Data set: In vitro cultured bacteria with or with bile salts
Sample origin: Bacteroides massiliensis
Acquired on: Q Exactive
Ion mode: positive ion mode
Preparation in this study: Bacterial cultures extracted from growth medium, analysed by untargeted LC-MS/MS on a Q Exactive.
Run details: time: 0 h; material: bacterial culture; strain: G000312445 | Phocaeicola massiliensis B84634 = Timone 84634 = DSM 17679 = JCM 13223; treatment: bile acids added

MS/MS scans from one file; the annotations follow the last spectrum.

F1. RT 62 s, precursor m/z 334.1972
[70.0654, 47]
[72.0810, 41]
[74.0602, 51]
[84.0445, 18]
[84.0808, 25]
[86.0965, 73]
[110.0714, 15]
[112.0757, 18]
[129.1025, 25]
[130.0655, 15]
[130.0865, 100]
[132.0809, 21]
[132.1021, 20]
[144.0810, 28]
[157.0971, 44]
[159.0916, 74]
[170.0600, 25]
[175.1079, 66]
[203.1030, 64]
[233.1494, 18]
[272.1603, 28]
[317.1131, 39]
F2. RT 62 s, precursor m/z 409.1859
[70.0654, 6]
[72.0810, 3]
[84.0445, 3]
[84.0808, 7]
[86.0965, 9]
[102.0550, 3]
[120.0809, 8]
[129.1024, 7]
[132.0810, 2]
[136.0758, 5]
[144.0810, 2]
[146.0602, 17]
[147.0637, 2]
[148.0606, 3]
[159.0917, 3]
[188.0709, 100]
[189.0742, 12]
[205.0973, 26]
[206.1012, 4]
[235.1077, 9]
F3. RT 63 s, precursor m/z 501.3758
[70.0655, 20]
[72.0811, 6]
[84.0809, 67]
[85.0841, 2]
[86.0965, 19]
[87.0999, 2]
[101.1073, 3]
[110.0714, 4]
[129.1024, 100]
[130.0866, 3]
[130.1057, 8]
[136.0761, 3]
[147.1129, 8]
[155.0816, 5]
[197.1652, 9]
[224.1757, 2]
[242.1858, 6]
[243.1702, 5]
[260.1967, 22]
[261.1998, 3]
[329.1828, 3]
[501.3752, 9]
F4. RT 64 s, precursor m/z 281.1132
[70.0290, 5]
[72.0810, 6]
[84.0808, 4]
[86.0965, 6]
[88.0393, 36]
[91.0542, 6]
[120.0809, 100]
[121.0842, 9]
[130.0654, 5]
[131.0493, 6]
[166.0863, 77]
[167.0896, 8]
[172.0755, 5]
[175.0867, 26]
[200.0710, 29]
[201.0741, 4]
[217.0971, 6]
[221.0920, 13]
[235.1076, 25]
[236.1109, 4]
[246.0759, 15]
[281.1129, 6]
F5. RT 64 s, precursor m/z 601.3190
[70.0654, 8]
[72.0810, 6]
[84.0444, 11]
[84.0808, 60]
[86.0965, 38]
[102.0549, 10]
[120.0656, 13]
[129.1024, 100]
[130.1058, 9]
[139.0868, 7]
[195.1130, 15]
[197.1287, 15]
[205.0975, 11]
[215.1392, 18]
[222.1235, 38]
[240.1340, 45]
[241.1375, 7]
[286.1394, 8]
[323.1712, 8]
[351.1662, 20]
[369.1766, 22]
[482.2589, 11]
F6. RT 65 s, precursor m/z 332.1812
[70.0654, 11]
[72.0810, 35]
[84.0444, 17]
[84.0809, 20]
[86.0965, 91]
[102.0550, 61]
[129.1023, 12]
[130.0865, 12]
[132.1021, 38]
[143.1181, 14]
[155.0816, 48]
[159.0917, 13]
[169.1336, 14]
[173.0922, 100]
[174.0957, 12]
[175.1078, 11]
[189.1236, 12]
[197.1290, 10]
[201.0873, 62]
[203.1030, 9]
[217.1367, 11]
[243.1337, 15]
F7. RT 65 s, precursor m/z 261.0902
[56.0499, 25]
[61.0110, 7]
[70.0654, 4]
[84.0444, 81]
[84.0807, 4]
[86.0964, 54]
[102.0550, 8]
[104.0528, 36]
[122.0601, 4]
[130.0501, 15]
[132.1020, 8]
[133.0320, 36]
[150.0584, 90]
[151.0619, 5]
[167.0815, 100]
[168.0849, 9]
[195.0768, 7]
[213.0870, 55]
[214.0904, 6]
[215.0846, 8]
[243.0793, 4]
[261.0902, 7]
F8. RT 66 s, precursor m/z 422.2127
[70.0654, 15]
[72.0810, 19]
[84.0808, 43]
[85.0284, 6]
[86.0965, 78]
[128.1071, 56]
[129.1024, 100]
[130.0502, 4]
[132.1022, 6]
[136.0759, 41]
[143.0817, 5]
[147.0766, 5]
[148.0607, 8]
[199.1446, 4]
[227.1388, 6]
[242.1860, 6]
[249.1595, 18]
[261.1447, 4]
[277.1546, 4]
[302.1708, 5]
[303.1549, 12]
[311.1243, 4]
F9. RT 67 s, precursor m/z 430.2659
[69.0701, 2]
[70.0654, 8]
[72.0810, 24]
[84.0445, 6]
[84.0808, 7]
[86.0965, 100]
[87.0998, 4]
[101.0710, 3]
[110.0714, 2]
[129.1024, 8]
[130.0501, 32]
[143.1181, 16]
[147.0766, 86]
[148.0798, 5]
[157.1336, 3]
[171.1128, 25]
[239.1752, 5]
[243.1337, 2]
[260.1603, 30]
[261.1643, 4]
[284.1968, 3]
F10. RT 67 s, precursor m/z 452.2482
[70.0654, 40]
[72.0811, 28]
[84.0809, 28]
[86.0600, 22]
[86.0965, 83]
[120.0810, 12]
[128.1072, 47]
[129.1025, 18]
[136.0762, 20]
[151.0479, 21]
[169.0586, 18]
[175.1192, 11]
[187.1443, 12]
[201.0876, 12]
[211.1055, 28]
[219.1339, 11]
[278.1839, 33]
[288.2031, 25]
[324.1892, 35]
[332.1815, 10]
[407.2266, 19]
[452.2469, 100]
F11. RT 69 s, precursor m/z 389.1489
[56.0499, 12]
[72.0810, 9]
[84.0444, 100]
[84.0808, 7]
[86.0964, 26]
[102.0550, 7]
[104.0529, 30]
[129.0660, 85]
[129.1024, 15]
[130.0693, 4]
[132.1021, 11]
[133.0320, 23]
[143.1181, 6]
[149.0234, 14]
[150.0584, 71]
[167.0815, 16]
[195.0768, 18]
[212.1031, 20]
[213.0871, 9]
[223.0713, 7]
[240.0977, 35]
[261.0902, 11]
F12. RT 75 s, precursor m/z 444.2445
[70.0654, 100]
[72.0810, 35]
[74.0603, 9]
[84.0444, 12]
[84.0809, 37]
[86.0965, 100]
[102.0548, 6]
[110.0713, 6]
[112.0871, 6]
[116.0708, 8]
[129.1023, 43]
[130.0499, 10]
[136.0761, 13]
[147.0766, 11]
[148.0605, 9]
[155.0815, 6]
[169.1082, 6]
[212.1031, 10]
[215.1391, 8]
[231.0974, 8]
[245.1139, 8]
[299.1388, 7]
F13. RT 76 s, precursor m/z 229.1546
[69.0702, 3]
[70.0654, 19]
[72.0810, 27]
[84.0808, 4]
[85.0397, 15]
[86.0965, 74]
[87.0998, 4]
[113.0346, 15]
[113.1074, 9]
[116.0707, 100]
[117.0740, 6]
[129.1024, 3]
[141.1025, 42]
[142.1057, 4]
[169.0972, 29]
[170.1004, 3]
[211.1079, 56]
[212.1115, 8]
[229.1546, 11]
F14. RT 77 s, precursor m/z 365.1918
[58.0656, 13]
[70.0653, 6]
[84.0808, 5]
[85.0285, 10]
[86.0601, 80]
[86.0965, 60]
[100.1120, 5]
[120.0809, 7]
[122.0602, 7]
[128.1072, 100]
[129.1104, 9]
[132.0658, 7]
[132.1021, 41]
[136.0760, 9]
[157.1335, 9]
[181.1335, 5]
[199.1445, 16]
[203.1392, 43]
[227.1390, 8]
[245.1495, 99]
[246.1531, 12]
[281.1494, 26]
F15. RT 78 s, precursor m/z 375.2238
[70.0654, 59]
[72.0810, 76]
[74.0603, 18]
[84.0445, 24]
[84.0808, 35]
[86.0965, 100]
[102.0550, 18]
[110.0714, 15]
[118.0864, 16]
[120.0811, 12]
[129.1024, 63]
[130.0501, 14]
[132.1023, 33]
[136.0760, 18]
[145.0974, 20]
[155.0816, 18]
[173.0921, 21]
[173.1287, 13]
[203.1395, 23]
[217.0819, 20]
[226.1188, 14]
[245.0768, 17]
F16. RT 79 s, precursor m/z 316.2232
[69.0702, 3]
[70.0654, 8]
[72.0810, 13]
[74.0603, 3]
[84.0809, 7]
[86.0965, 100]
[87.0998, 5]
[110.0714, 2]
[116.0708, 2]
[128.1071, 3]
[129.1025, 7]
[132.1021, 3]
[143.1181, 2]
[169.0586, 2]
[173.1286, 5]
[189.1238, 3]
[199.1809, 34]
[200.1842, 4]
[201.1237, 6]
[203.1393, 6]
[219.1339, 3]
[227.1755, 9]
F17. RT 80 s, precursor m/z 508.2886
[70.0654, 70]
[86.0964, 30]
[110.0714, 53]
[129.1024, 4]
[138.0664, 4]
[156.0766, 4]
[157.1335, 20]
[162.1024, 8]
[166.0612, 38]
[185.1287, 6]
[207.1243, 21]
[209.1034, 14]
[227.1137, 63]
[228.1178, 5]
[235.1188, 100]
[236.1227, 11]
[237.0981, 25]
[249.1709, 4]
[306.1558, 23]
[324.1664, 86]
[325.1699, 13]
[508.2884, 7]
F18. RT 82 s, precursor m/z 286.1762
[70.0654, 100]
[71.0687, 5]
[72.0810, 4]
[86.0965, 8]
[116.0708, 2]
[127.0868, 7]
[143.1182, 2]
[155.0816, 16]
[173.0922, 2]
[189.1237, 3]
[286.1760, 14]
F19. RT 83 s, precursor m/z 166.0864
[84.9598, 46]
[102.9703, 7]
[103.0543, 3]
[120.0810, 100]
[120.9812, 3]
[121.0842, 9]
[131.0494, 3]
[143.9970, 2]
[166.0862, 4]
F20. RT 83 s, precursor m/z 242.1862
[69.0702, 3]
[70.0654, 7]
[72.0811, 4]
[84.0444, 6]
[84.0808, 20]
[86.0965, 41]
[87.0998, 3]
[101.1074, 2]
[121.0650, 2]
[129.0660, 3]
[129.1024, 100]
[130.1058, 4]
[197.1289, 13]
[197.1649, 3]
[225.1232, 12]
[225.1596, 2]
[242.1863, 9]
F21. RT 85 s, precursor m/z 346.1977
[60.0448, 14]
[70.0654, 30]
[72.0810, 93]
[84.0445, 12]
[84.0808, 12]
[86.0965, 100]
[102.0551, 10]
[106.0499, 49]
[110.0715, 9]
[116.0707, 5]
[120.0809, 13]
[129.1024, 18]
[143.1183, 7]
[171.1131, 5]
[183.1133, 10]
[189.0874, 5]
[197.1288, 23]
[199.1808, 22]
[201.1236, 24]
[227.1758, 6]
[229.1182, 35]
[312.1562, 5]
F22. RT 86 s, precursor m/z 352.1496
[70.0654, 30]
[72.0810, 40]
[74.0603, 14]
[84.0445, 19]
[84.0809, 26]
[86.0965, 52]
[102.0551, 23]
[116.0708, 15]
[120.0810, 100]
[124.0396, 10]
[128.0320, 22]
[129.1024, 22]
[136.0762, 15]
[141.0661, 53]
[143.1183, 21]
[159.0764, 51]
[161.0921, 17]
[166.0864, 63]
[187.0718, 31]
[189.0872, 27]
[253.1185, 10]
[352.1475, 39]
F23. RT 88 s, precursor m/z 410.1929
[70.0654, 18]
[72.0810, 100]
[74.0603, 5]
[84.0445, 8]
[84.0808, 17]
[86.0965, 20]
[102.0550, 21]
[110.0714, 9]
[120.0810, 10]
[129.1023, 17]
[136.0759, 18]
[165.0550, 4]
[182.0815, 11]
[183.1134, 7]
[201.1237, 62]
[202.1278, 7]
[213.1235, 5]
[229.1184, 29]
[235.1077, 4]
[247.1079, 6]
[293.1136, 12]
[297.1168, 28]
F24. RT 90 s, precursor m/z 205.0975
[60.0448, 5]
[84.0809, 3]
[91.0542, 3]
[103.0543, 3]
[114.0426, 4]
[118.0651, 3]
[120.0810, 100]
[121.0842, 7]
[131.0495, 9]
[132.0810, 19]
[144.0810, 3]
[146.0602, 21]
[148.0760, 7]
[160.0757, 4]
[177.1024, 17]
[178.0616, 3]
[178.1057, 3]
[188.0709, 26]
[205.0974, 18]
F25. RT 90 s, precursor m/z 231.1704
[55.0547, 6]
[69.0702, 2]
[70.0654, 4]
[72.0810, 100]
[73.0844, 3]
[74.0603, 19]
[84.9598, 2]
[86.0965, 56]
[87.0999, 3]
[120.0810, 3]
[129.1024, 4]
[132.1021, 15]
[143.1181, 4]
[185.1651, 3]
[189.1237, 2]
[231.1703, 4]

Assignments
F1 (334.1972): Ion formula C14H28N3O6+; adduct and structure open.
Peaks:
- m/z 70.0654 C4H8N+
- m/z 72.0810 C4H10N+
- m/z 74.0602 C3H8NO+
- m/z 84.0445 C4H6NO+
- m/z 84.0808 C5H10N+
- m/z 86.0965 C5H12N+
- m/z 110.0714 C5H8N3+
- m/z 112.0757 C6H10NO+
- m/z 129.1025 C6H13N2O+
- m/z 130.0655 C9H8N+
- m/z 130.0865 C6H12NO2+
- m/z 132.0809 C9H10N+
- m/z 132.1021 C6H14NO2+
- m/z 144.0810 C10H10N+
- m/z 157.0971 C7H13N2O2+
- m/z 159.0916 C10H11N2+
- m/z 170.0600 C11H8NO+
- m/z 175.1079 C7H15N2O3+
- m/z 203.1030 C8H15N2O4+
- m/z 233.1494 C10H21N2O4+
- m/z 272.1603 C12H22N3O4+
F2 (409.1859): Ion C22H25N4O4+, likely [M+H]+ of C22H24N4O4; structure open.
Peaks:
- m/z 70.0654 C4H8N+
- m/z 84.0808 C5H10N+
- m/z 86.0965 C5H12N+
- m/z 120.0809 C8H10N+
- m/z 129.1024 C6H13N2O+
- m/z 136.0758 C8H10NO+
- m/z 146.0602 C9H8NO+
- m/z 188.0709 C11H10NO2+
- m/z 205.0973 C11H13N2O2+
- m/z 235.1077 C12H15N2O3+
Chance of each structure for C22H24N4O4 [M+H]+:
- NCC(=O)NC(Cc1ccccc1)C(=O)NC(Cc1c[nH]c2ccccc12)C(=O)O 33%
- NC(Cc1ccccc1)C(=O)NCC(=O)NC(Cc1c[nH]c2ccccc12)C(=O)O 9%
- none of these 58%
F3 (501.3758): Ion formula C24H49N6O5+; adduct and structure open.
Peaks:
- m/z 70.0655 C4H8N+
- m/z 72.0811 C4H10N+
- m/z 84.0809 C5H10N+
- m/z 86.0965 C5H12N+
- m/z 129.1024 C6H13N2O+
- m/z 147.1129 C6H15N2O2+
- m/z 155.0816 C7H11N2O2+
- m/z 197.1652 C11H21N2O+
- m/z 242.1858 C12H24N3O2+
- m/z 243.1702 C12H23N2O3+
- m/z 260.1967 C12H26N3O3+
- m/z 501.3752 C24H49N6O5+ precursor
F4 (281.1132): C13H16N2O5, seen as [M+H]+. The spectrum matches Asp-Phe, C(=O)(O)C(Cc1ccccc1)NC(=O)C(N)CC(=O)O (MSI level 2).
Peaks:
- m/z 70.0290 C3H4NO+
- m/z 88.0393 C3H6NO2+
- m/z 91.0542 C7H7+ benzyl/tropylium
- m/z 120.0809 C8H10N+ phenylalanine immonium
- m/z 130.0654 C9H8N+
- m/z 131.0493 C9H7O+
- m/z 166.0863 C9H12NO2+
- m/z 172.0755 C11H10NO+
- m/z 175.0867 C10H11N2O+
- m/z 200.0710 C12H10NO2+
- m/z 217.0971 C12H13N2O2+
- m/z 221.0920 C11H13N2O3+
- m/z 235.1076 C12H15N2O3+
- m/z 246.0759 C13H12NO4+
- m/z 281.1129 C13H17N2O5+ precursor
F5 (601.3190): Ion C26H45N6O10+, likely [M+H]+ of C26H44N6O10; structure open. Likely class: Polypeptides.
Peaks:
- m/z 70.0654 C4H8N+
- m/z 72.0810 C4H10N+
- m/z 84.0444 C4H6NO+
- m/z 84.0808 C5H10N+
- m/z 86.0965 C5H12N+
- m/z 102.0549 C4H8NO2+
- m/z 120.0656 C4H10NO3+
- m/z 129.1024 C6H13N2O+
- m/z 139.0868 C7H11N2O+
- m/z 195.1130 C10H15N2O2+
- m/z 197.1287 C10H17N2O2+
- m/z 205.0975 C11H13N2O2+
- m/z 215.1392 C10H19N2O3+
- m/z 222.1235 C11H16N3O2+
- m/z 240.1340 C11H18N3O3+
- m/z 286.1394 C12H20N3O5+
Chance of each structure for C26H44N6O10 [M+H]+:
- CCC(C)C(NC(=O)C(CCC(=O)O)NC(=O)C(CCCCN)NC(=O)C1CCC(=O)N1)C(=O)NC(C(=O)O)C(C)O (in silico) 12%
- none of these 88%
F6 (332.1812): Ion C14H26N3O6+, likely [M+H]+ of C14H25N3O6; structure open.
Peaks:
- m/z 70.0654 C4H8N+
- m/z 72.0810 C4H10N+
- m/z 84.0444 C4H6NO+
- m/z 84.0809 C5H10N+
- m/z 86.0965 C5H12N+
- m/z 102.0550 C4H8NO2+
- m/z 129.1023 C6H13N2O+
- m/z 130.0865 C6H12NO2+
- m/z 132.1021 C6H14NO2+
- m/z 143.1181 C7H15N2O+
- m/z 155.0816 C7H11N2O2+
- m/z 159.0917 C10H11N2+
- m/z 169.1336 C9H17N2O+
- m/z 173.0922 C7H13N2O3+
- m/z 175.1078 C7H15N2O3+
- m/z 189.1236 C8H17N2O3+
- m/z 197.1290 C10H17N2O2+
- m/z 201.0873 C8H13N2O4+
- m/z 203.1030 C8H15N2O4+
- m/z 243.1337 C11H19N2O4+
F7 (261.0902): [M+H]+, C10H16N2O4S, CSCCC(NC(=O)C1CCC(=O)N1)C(=O)O, PyroGlu-Met [level 2].
Peaks:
- m/z 84.0444 C4H6NO+
- m/z 84.0807 C5H10N+
- m/z 86.0964 C5H12N+
- m/z 102.0550 C4H8NO2+
- m/z 104.0528 C4H10NS+
- m/z 122.0601 C7H8NO+
- m/z 130.0501 C5H8NO3+
- m/z 132.1020 C6H14NO2+
- m/z 133.0320 C5H9O2S+
- m/z 150.0584 C5H12NO2S+
- m/z 167.0815 C8H11N2O2+
- m/z 195.0768 C9H11N2O3+
- m/z 213.0870 C9H13N2O4+
- m/z 215.0846 C9H15N2O2S+
- m/z 243.0793 C10H15N2O3S+
- m/z 261.0902 C10H17N2O4S+ precursor
F8 (422.2127): Ion formula C17H32N3O9+; adduct and structure open. This ion alone may not settle the call.
Peaks:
- m/z 70.0654 C4H8N+
- m/z 72.0810 C4H10N+
- m/z 84.0808 C5H10N+
- m/z 85.0284 C4H5O2+
- m/z 86.0965 C5H12N+
- m/z 128.1071 C7H14NO+
- m/z 129.1024 C6H13N2O+
- m/z 130.0502 C5H8NO3+
- m/z 132.1022 C6H14NO2+
- m/z 136.0759 C8H10NO+
- m/z 143.0817 C6H11N2O2+
- m/z 147.0766 C5H11N2O3+
- m/z 148.0607 C5H10NO4+
- m/z 199.1446 C10H19N2O2+
- m/z 227.1388 C11H19N2O3+
- m/z 242.1860 C12H24N3O2+
- m/z 249.1595 C14H21N2O2+
- m/z 261.1447 C11H21N2O5+
- m/z 277.1546 C15H21N2O3+
- m/z 302.1708 C13H24N3O5+
- m/z 303.1549 C13H23N2O6+
- m/z 311.1243 C14H19N2O6+
F9 (430.2659): Ion C19H36N5O6+, likely [M+H]+ of C19H35N5O6; structure open.
Peaks:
- m/z 70.0654 C4H8N+
- m/z 72.0810 C4H10N+
- m/z 84.0445 C4H6NO+
- m/z 84.0808 C5H10N+
- m/z 86.0965 C5H12N+
- m/z 129.1024 C6H13N2O+
- m/z 130.0501 C5H8NO3+
- m/z 143.1181 C7H15N2O+
- m/z 147.0766 C5H11N2O3+
- m/z 171.1128 C8H15N2O2+
- m/z 239.1752 C13H23N2O2+
- m/z 260.1603 C11H22N3O4+
F10 (452.2482): Ion C19H35N5NaO6+, likely [M+Na]+ of C19H35N5O6; structure open.
Peaks:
- m/z 70.0654 C4H8N+
- m/z 72.0811 C4H10N+
- m/z 84.0809 C5H10N+
- m/z 86.0600 C4H8NO+
- m/z 86.0965 C5H12N+
- m/z 120.0810 C8H10N+
- m/z 128.1072 C7H14NO+
- m/z 129.1025 C6H13N2O+
- m/z 136.0762 C8H10NO+
- m/z 151.0479 C5H8N2NaO2+
- m/z 169.0586 C5H10N2NaO3+
- m/z 175.1192 C6H15N4O2+
- m/z 187.1443 C9H19N2O2+
- m/z 201.0876 C8H13N2O4+
- m/z 211.1055 C8H16N2NaO3+
- m/z 219.1339 C9H19N2O4+
- m/z 278.1839 C13H25N3NaO2+
- m/z 288.2031 C12H26N5O3+
- m/z 324.1892 C14H27N3NaO4+
- m/z 332.1815 C14H26N3O6+
- m/z 407.2266 C18H32N4NaO5+
- m/z 452.2469 C19H35N5NaO6+ precursor
F11 (389.1489): Ion C15H25N4O6S+, likely [M+H]+ of C15H24N4O6S; structure open.
Peaks:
- m/z 56.0499 C3H6N+
- m/z 72.0810 C4H10N+
- m/z 84.0444 C4H6NO+
- m/z 84.0808 C5H10N+
- m/z 86.0964 C5H12N+
- m/z 102.0550 C4H8NO2+
- m/z 104.0529 C4H10NS+
- m/z 129.0660 C5H9N2O2+
- m/z 129.1024 C6H13N2O+
- m/z 132.1021 C6H14NO2+
- m/z 133.0320 C5H9O2S+
- m/z 143.1181 C7H15N2O+
- m/z 149.0234 C8H5O3+
- m/z 150.0584 C5H12NO2S+
- m/z 167.0815 C8H11N2O2+
- m/z 195.0768 C9H11N2O3+
- m/z 212.1031 C9H14N3O3+
- m/z 213.0871 C9H13N2O4+
- m/z 223.0713 C10H11N2O4+
- m/z 240.0977 C10H14N3O4+
- m/z 261.0902 C10H17N2O4S+
Chance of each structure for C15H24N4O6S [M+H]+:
- CSCCC(NC(=O)C(CCC(N)=O)NC(=O)C1CCC(=O)N1)C(=O)O (in silico) 21%
- none of these 79%
F12 (444.2445): Ion C19H34N5O7+, likely [M+H]+ of C19H33N5O7; structure open.
Peaks:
- m/z 70.0654 C4H8N+
- m/z 72.0810 C4H10N+
- m/z 74.0603 C3H8NO+
- m/z 84.0444 C4H6NO+
- m/z 84.0809 C5H10N+
- m/z 86.0965 C5H12N+
- m/z 102.0548 C4H8NO2+
- m/z 110.0713 C5H8N3+
- m/z 112.0871 C5H10N3+
- m/z 116.0708 C5H10NO2+
- m/z 129.1023 C6H13N2O+
- m/z 130.0499 C5H8NO3+
- m/z 136.0761 C8H10NO+
- m/z 147.0766 C5H11N2O3+
- m/z 148.0605 C5H10NO4+
- m/z 155.0815 C7H11N2O2+
- m/z 169.1082 C7H13N4O+
- m/z 212.1031 C9H14N3O3+
- m/z 215.1391 C10H19N2O3+
- m/z 231.0974 C9H15N2O5+
- m/z 245.1139 C10H17N2O5+
- m/z 299.1388 C17H19N2O3+
F13 (229.1546): Ion C11H21N2O3+, likely [M+H]+ of C11H20N2O3; structure open.
Peaks:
- m/z 70.0654 C4H8N+
- m/z 72.0810 C4H10N+
- m/z 85.0397 C3H5N2O+
- m/z 86.0965 C5H12N+
- m/z 113.0346 C4H5N2O2+
- m/z 113.1074 C6H13N2+
- m/z 116.0707 C5H10NO2+
- m/z 141.1025 C7H13N2O+
- m/z 169.0972 C8H13N2O2+
- m/z 229.1546 C11H21N2O3+ precursor
F14 (365.1918): Ion C15H29N2O8+, likely [M+H]+ of C15H28N2O8; structure open.
Peaks:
- m/z 58.0656 C3H8N+
- m/z 70.0653 C4H8N+
- m/z 84.0808 C5H10N+
- m/z 85.0285 C4H5O2+
- m/z 86.0601 C4H8NO+
- m/z 86.0965 C5H12N+
- m/z 100.1120 C6H14N+
- m/z 120.0809 C8H10N+
- m/z 122.0602 C7H8NO+
- m/z 128.1072 C7H14NO+
- m/z 132.0658 C5H10NO3+
- m/z 132.1021 C6H14NO2+
- m/z 136.0760 C8H10NO+
- m/z 157.1335 C8H17N2O+
- m/z 181.1335 C10H17N2O+
- m/z 199.1445 C10H19N2O2+
- m/z 203.1392 C9H19N2O3+
- m/z 227.1390 C11H19N2O3+
- m/z 245.1495 C11H21N2O4+
- m/z 281.1494 C14H21N2O4+
F15 (375.2238): Ion formula probably C16H31N4O6+.
Peaks:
- m/z 70.0654 C4H8N+
- m/z 72.0810 C4H10N+
- m/z 74.0603 C3H8NO+
- m/z 84.0445 C4H6NO+
- m/z 84.0808 C5H10N+
- m/z 86.0965 C5H12N+
- m/z 102.0550 C4H8NO2+
- m/z 110.0714 C5H8N3+
- m/z 118.0864 C5H12NO2+
- m/z 120.0811 C8H10N+
- m/z 129.1024 C6H13N2O+
- m/z 130.0501 C5H8NO3+
- m/z 132.1023 C6H14NO2+
- m/z 136.0760 C8H10NO+
- m/z 145.0974 C6H13N2O2+
- m/z 155.0816 C7H11N2O2+
- m/z 173.0921 C7H13N2O3+
- m/z 173.1287 C8H17N2O2+
- m/z 203.1395 C9H19N2O3+
- m/z 217.0819 C8H13N2O5+
- m/z 226.1188 C10H16N3O3+
- m/z 245.0768 C9H13N2O6+
F16 (316.2232): Ion C15H30N3O4+, likely [M+H]+ of C15H29N3O4; structure open.
Peaks:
- m/z 70.0654 C4H8N+
- m/z 72.0810 C4H10N+
- m/z 84.0809 C5H10N+
- m/z 86.0965 C5H12N+
- m/z 129.1025 C6H13N2O+
- m/z 173.1286 C8H17N2O2+
- m/z 199.1809 C11H23N2O+
- m/z 201.1237 C9H17N2O3+
- m/z 203.1393 C9H19N2O3+
- m/z 227.1755 C12H23N2O2+
F17 (508.2886): Ion C23H38N7O6+, likely [M+H]+ of C23H37N7O6; structure open.
Peaks:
- m/z 70.0654 C4H8N+
- m/z 86.0964 C5H12N+
- m/z 110.0714 C5H8N3+
- m/z 138.0664 C6H8N3O+
- m/z 156.0766 C6H10N3O2+
- m/z 157.1335 C8H17N2O+
- m/z 162.1024 C9H12N3+
- m/z 166.0612 C7H8N3O2+
- m/z 185.1287 C9H17N2O2+
- m/z 207.1243 C10H15N4O+
- m/z 209.1034 C9H13N4O2+
- m/z 227.1137 C9H15N4O3+
- m/z 237.0981 C10H13N4O3+
- m/z 249.1709 C13H21N4O+
- m/z 306.1558 C14H20N5O3+
- m/z 324.1664 C14H22N5O4+
- m/z 508.2884 C23H38N7O6+ precursor
Chance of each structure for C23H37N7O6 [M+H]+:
- CC(C)CC(NC(=O)C(C)N)C(=O)N1CCCC1C(=O)NC(Cc1c[nH]cn1)C(=O)NC(C)C(=O)O 28%
- CCC(C)C(NC(=O)C(C)N)C(=O)N1CCCC1C(=O)NC(Cc1cnc[nH]1)C(=O)NC(C)C(=O)O (in silico) 8%
- none of these 64%
F18 (286.1762): Level 3: related to the [M+H]+ ion of Pro-ile, CCC(C)C(NC(=O)C1CCCN1)C(=O)O, with +C2H3NO (+57.0215 Da). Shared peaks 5, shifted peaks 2. Likely C13H23N3O4, observed as [M+H]+. The formula is firmer than the structure.
Peaks:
- m/z 70.0654 C4H8N+
- m/z 72.0810 C4H10N+
- m/z 86.0965 C5H12N+
- m/z 116.0708 C5H10NO2+
- m/z 127.0868 C6H11N2O+
- m/z 143.1182 C7H15N2O+
- m/z 173.0922 C7H13N2O3+
- m/z 189.1237 C8H17N2O3+
- m/z 286.1760 C13H24N3O4+ precursor
F19 (166.0864): Ion formula C9H12NO2+; adduct and structure open. May be an in-source fragment.
Peaks:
- m/z 120.0810 C8H10N+
- m/z 166.0862 C9H12NO2+ precursor
F20 (242.1862): Ion formula C12H24N3O2+; adduct and structure open.
Peaks:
- m/z 70.0654 C4H8N+
- m/z 72.0811 C4H10N+
- m/z 84.0444 C4H6NO+
- m/z 84.0808 C5H10N+
- m/z 86.0965 C5H12N+
- m/z 129.1024 C6H13N2O+
- m/z 197.1289 C10H17N2O2+
- m/z 242.1863 C12H24N3O2+ precursor
F21 (346.1977): Ion C15H28N3O6+, likely [M+H]+ of C15H27N3O6; structure open.
Peaks:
- m/z 60.0448 C2H6NO+
- m/z 70.0654 C4H8N+
- m/z 72.0810 C4H10N+
- m/z 84.0445 C4H6NO+
- m/z 84.0808 C5H10N+
- m/z 86.0965 C5H12N+
- m/z 102.0551 C4H8NO2+
- m/z 106.0499 C3H8NO3+
- m/z 110.0715 C5H8N3+
- m/z 116.0707 C5H10NO2+
- m/z 120.0809 C8H10N+
- m/z 129.1024 C6H13N2O+
- m/z 143.1183 C7H15N2O+
- m/z 171.1131 C8H15N2O2+
- m/z 183.1133 C9H15N2O2+
- m/z 189.0874 C7H13N2O4+
- m/z 197.1288 C10H17N2O2+
- m/z 199.1808 C11H23N2O+
- m/z 201.1236 C9H17N2O3+
- m/z 227.1758 C12H23N2O2+
- m/z 229.1182 C10H17N2O4+
- m/z 312.1562 C14H22N3O5+
F22 (352.1496): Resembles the [M+H]+ spectrum of Glu-Val-Phe (CC(C)C(NC(=O)C(N)CCC(=O)O)C(=O)NC(Cc1ccccc1)C(=O)O, m/z 394.1973); the precursor differs by -C3H6. (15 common, 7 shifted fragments) So [M+H]+ of C16H21N3O6. Treat the relationship as a lead only.
Peaks:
- m/z 70.0654 C4H8N+
- m/z 72.0810 C4H10N+
- m/z 74.0603 C3H8NO+
- m/z 84.0445 C4H6NO+
- m/z 84.0809 C5H10N+
- m/z 86.0965 C5H12N+
- m/z 102.0551 C4H8NO2+
- m/z 116.0708 C5H10NO2+
- m/z 120.0810 C8H10N+
- m/z 124.0396 C6H6NO2+
- m/z 129.1024 C6H13N2O+
- m/z 136.0762 C8H10NO+
- m/z 141.0661 C6H9N2O2+
- m/z 143.1183 C7H15N2O+
- m/z 159.0764 C6H11N2O3+
- m/z 166.0864 C9H12NO2+
- m/z 187.0718 C7H11N2O4+
- m/z 352.1475 C16H22N3O6+ precursor
F23 (410.1929): Ion C19H28N3O7+, likely [M+H]+ of C19H27N3O7; structure open.
Peaks:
- m/z 70.0654 C4H8N+
- m/z 72.0810 C4H10N+
- m/z 74.0603 C3H8NO+
- m/z 84.0445 C4H6NO+
- m/z 84.0808 C5H10N+
- m/z 86.0965 C5H12N+
- m/z 102.0550 C4H8NO2+
- m/z 110.0714 C5H8N3+
- m/z 120.0810 C8H10N+
- m/z 129.1023 C6H13N2O+
- m/z 136.0759 C8H10NO+
- m/z 165.0550 C9H9O3+
- m/z 182.0815 C9H12NO3+
- m/z 183.1134 C9H15N2O2+
- m/z 201.1237 C9H17N2O3+
- m/z 213.1235 C10H17N2O3+
- m/z 229.1184 C10H17N2O4+
- m/z 235.1077 C12H15N2O3+
- m/z 247.1079 C13H15N2O3+
- m/z 293.1136 C14H17N2O5+
Chance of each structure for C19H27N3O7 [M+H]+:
- Val-Glu-Tyr, CC(C)C(N)C(=O)NC(CCC(=O)O)C(=O)NC(Cc1ccc(O)cc1)C(=O)O 48%
- Glu-Val-Tyr, CC(C)C(NC(=O)C(N)CCC(=O)O)C(=O)NC(Cc1ccc(O)cc1)C(=O)O 8%
- none of these 44%
F24 (205.0975): Ion formula C11H13N2O2+; adduct and structure open.
Peaks:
- m/z 60.0448 C2H6NO+
- m/z 120.0810 C8H10N+
- m/z 131.0495 C9H7O+
- m/z 132.0810 C9H10N+
- m/z 146.0602 C9H8NO+
- m/z 148.0760 C9H10NO+
- m/z 177.1024 C10H13N2O+
- m/z 188.0709 C11H10NO2+
- m/z 205.0974 C11H13N2O2+ precursor
F25 (231.1704): Ion C11H23N2O3+, likely [M+H]+ of C11H22N2O3; structure open. Likely class: Carboxylic acids and derivatives.
Peaks:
- m/z 55.0547 C4H7+
- m/z 72.0810 C4H10N+
- m/z 74.0603 C3H8NO+
- m/z 86.0965 C5H12N+
- m/z 129.1024 C6H13N2O+
- m/z 132.1021 C6H14NO2+
- m/z 143.1181 C7H15N2O+
- m/z 231.1703 C11H23N2O3+ precursor
Chance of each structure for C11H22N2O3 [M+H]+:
- Valylleucine, CC(C)CC(NC(=O)C(N)C(C)C)C(=O)O 8%
- ValylIsoleucine, CCC(C)C(NC(=O)C(N)C(C)C)C(=O)O 5%
- none of these 87%
